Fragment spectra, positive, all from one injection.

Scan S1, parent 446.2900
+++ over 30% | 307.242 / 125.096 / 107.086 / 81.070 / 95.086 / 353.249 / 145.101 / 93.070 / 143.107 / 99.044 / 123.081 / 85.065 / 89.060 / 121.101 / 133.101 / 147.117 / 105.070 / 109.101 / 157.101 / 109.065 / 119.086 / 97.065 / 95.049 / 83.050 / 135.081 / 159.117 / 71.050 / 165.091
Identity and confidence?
The ion is C26H40NO5+. Confidence 0.92. Retention 2.5 min.
Peak assignments: m/z 71.050 C4H7O+; m/z 81.070 C6H9+; m/z 83.050 C5H7O+; m/z 85.065 C5H9O+; m/z 93.070 C7H9+; m/z 95.049 C6H7O+; m/z 95.086 C7H11+; m/z 97.065 C6H9O+; m/z 99.044 C5H7O2+; m/z 105.070 C8H9+; m/z 107.086 C8H11+; m/z 109.065 C7H9O+; m/z 109.101 C8H13+; m/z 119.086 C9H11+; m/z 121.101 C9H13+; m/z 123.081 C8H11O+; m/z 125.096 C8H13O+; m/z 133.101 C10H13+; m/z 135.081 C9H11O+; m/z 143.107 C8H15O2+; m/z 145.101 C11H13+; m/z 147.117 C11H15+; m/z 157.101 C12H13+; m/z 159.117 C12H15+; m/z 165.091 C10H13O2+; m/z 307.242 C23H31+; m/z 353.249 C24H33O2+ loss of C2H7NO3

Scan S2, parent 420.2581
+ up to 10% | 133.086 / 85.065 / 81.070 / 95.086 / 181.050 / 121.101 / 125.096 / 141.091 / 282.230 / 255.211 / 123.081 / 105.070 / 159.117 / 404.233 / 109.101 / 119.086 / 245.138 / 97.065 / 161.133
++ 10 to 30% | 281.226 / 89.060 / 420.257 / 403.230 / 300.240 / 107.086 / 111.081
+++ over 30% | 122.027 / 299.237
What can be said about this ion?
Likely formula C24H37NO3S ([M+H]+, ion C24H38NO3S+). Confidence 0.98. Retention 2.5 min.
Peak assignments: m/z 81.070 C6H9+; m/z 85.065 C5H9O+; m/z 95.086 C7H11+; m/z 97.065 C6H9O+; m/z 105.070 C8H9+; m/z 107.086 C8H11+; m/z 109.101 C8H13+; m/z 111.081 C7H11O+; m/z 119.086 C9H11+; m/z 121.101 C9H13+; m/z 122.027 C3H8NO2S+; m/z 123.081 C8H11O+; m/z 125.096 C8H13O+; m/z 141.091 C8H13O2+; m/z 159.117 C12H15+; m/z 161.133 C12H17+; m/z 255.211 C19H27+; m/z 281.226 C21H29+; m/z 299.237 C21H31O+; m/z 403.230 C24H35O3S+ loss of NH3; m/z 420.257 C24H38NO3S+ (precursor)

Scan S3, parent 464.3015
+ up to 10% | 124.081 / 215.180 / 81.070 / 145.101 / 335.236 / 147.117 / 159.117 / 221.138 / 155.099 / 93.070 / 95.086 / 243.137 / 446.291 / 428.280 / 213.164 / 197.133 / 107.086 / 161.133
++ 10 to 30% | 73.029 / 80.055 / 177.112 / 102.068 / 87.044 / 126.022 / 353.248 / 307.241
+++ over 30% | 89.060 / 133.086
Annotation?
Ion formula probably C26H42NO6+. Confidence 0.86. Retention 2.5 min.
Peak assignments: m/z 73.029 C3H5O2+; m/z 81.070 C6H9+; m/z 87.044 C4H7O2+; m/z 93.070 C7H9+; m/z 95.086 C7H11+; m/z 107.086 C8H11+; m/z 145.101 C11H13+; m/z 147.117 C11H15+; m/z 159.117 C12H15+; m/z 161.133 C12H17+; m/z 197.133 C15H17+; m/z 213.164 C16H21+; m/z 215.180 C16H23+; m/z 243.137 C16H19O2+; m/z 307.241 C23H31+; m/z 335.236 C24H31O+; m/z 353.248 C24H33O2+; m/z 428.280 C26H38NO4+ loss of 2 H2O; m/z 446.291 C26H40NO5+ loss of H2O

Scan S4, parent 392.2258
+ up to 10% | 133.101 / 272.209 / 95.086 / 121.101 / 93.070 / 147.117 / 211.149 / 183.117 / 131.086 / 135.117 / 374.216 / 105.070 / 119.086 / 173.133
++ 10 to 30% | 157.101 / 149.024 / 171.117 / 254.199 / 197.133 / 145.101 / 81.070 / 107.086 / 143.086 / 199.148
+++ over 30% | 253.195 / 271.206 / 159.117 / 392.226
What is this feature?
Ion formula probably C22H34NO3S+. Confidence 0.69. Retention 2.6 min.
Peak assignments: m/z 81.070 C6H9+; m/z 93.070 C7H9+; m/z 95.086 C7H11+; m/z 105.070 C8H9+; m/z 107.086 C8H11+; m/z 119.086 C9H11+; m/z 121.101 C9H13+; m/z 131.086 C10H11+; m/z 133.101 C10H13+; m/z 135.117 C10H15+; m/z 143.086 C11H11+; m/z 145.101 C11H13+; m/z 147.117 C11H15+; m/z 149.024 C8H5O3+; m/z 157.101 C12H13+; m/z 159.117 C12H15+; m/z 171.117 C13H15+; m/z 173.133 C13H17+; m/z 183.117 C14H15+; m/z 197.133 C15H17+; m/z 199.148 C15H19+; m/z 211.149 C16H19+; m/z 253.195 C19H25+; m/z 271.206 C19H27O+; m/z 374.216 C22H32NO2S+ loss of H2O; m/z 392.226 C22H34NO3S+ (precursor)

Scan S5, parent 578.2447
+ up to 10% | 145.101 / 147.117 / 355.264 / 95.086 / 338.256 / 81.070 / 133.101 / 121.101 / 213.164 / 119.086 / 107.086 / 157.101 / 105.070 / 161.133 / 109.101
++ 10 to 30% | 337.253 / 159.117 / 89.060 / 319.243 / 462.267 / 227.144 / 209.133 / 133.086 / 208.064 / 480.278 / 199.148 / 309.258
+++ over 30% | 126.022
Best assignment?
The ion is C26H44NO9S2+. Class: Steroids and steroid derivatives. Confidence 1.00. Retention 2.6 min.
Peak assignments: m/z 81.070 C6H9+; m/z 89.060 C4H9O2+; m/z 95.086 C7H11+; m/z 105.070 C8H9+; m/z 107.086 C8H11+; m/z 109.101 C8H13+; m/z 119.086 C9H11+; m/z 121.101 C9H13+; m/z 126.022 C2H8NO3S+; m/z 133.086 C6H13O3+; m/z 133.101 C10H13+; m/z 145.101 C11H13+; m/z 147.117 C11H15+; m/z 157.101 C12H13+; m/z 159.117 C12H15+; m/z 161.133 C12H17+; m/z 199.148 C15H19+; m/z 208.064 C7H14NO4S+; m/z 209.133 C16H17+; m/z 213.164 C16H21+; m/z 227.144 C16H19O+; m/z 309.258 C23H33+; m/z 319.243 C24H31+; m/z 337.253 C24H33O+; m/z 355.264 C24H35O2+; m/z 480.278 C26H42NO5S+ loss of H2O4S

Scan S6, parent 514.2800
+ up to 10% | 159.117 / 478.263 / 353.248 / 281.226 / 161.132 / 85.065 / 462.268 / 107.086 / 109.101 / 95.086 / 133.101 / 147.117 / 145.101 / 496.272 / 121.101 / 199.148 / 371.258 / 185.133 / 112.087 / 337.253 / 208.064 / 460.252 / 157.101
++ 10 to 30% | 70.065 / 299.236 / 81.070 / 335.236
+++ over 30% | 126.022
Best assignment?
The ion is C26H44NO7S+. Class: Steroids and steroid derivatives. Confidence 0.95. Retention 2.6 min.
Peak assignments: m/z 70.065 C4H8N+; m/z 81.070 C6H9+; m/z 85.065 C5H9O+; m/z 95.086 C7H11+; m/z 107.086 C8H11+; m/z 109.101 C8H13+; m/z 121.101 C9H13+; m/z 126.022 C2H8NO3S+; m/z 133.101 C10H13+; m/z 145.101 C11H13+; m/z 147.117 C11H15+; m/z 159.117 C12H15+; m/z 161.132 C12H17+; m/z 185.133 C14H17+; m/z 199.148 C15H19+; m/z 208.064 C7H14NO4S+; m/z 281.226 C21H29+; m/z 299.236 C21H31O+; m/z 335.236 C24H31O+; m/z 337.253 C24H33O+; m/z 353.248 C24H33O2+; m/z 371.258 C24H35O3+; m/z 460.252 C26H38NO4S+ loss of 3 H2O; m/z 478.263 C26H40NO5S+ loss of 2 H2O; m/z 496.272 C26H42NO6S+ loss of H2O

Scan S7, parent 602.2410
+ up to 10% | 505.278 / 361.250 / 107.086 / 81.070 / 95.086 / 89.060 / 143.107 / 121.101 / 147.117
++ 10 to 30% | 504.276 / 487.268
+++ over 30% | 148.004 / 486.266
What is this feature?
taurodeoxycholic acid 3-sulfate, CC(CCC(=O)NCCS(=O)(=O)O)C1CCC2C3CCC4CC(OS(=O)(=O)O)CCC4(C)C3CC(O)C12C or a close isomer (C26H45NO9S2, [M+Na]+). Class: Steroids and steroid derivatives. Confidence 0.92. Retention 2.7 min.
Structure candidates for C26H45NO9S2 [M+Na]+, most likely first: taurodeoxycholic acid 3-sulfate, CC(CCC(=O)NCCS(=O)(=O)O)C1CCC2C3CCC4CC(OS(=O)(=O)O)CCC4(C)C3CC(O)C12C (33%); Taurochenodeoxycholic acid 3-sulfate, CC(CCC(=O)NCCS(=O)(=O)O)C1CCC2C3C(O)CC4CC(OS(=O)(=O)O)CCC4(C)C3CCC12C (8%); Taurochenodeoxycholic acid 7-sulfate, CC(CCC(=O)NCCS(=O)(=O)O)C1CCC2C3C(OS(=O)(=O)O)CC4CC(O)CCC4(C)C3CCC12C (5%); none of these (54%)
Peak assignments: m/z 107.086 C8H11+; m/z 148.004 C2H7NNaO3S+; m/z 504.276 C26H43NNaO5S+ loss of H2O4S

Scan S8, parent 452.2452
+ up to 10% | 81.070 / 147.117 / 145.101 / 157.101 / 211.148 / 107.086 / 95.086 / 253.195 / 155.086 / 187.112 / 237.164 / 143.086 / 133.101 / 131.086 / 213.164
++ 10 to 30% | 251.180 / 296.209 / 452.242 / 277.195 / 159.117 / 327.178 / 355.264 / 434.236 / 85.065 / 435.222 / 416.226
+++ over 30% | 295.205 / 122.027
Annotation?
Likely formula C24H37NO5S ([M+H]+, ion C24H38NO5S+). Confidence 0.74. Retention 2.8 min.
Peak assignments: m/z 81.070 C6H9+; m/z 85.065 C5H9O+; m/z 95.086 C7H11+; m/z 107.086 C8H11+; m/z 122.027 C3H8NO2S+; m/z 131.086 C10H11+; m/z 133.101 C10H13+; m/z 143.086 C11H11+; m/z 145.101 C11H13+; m/z 147.117 C11H15+; m/z 155.086 C12H11+; m/z 157.101 C12H13+; m/z 159.117 C12H15+; m/z 187.112 C13H15O+; m/z 211.148 C16H19+; m/z 213.164 C16H21+; m/z 237.164 C18H21+; m/z 251.180 C19H23+; m/z 253.195 C19H25+; m/z 277.195 C21H25+; m/z 295.205 C21H27O+; m/z 327.178 C21H27OS+; m/z 355.264 C24H35O2+ loss of H3NO3S; m/z 416.226 C24H34NO3S+ loss of 2 H2O; m/z 434.236 C24H36NO4S+ loss of H2O; m/z 435.222 C24H35O5S+ loss of NH3; m/z 452.242 C24H38NO5S+ (precursor)

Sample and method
Organism or sample type: Homo sapiens
MS platform: Q Exactive
Material: feces
Method: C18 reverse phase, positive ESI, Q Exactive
Extract: ethanol-water (9:1)
Time: day 2
